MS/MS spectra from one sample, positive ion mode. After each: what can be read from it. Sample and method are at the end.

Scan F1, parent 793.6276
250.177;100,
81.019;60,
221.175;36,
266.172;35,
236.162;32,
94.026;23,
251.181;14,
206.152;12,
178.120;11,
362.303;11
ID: No annotation. It comes off at 7.7 min.

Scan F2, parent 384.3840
244.263;100 (C15H34NO+),
384.383;48 (C24H50NO2+ precursor),
245.267;21,
226.253;20 (C15H32N+),
185.154;18 (C11H21O2+),
366.372;5 (C24H48NO+ loss of H2O),
81.070;4 (C6H9+),
324.328;3,
85.076;3,
227.257;3
ID: Likely formula C24H49NO2 ([M+H]+, ion C24H50NO2+). Class: Fatty Acyls. It comes off at 8.4 min.
Ranked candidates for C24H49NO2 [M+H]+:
- CCCCCCCCCCCCCN(CCO)C(=O)CCCCCCCC (in silico) 0.12
- something else 0.88

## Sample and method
Organisms in the study include: Homo sapiens, Propionibacterium acnes
Acquired on: Q Exactive
Preparation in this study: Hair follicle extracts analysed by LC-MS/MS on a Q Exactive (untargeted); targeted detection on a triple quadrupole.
Dataset: hair follicles propimycin detection
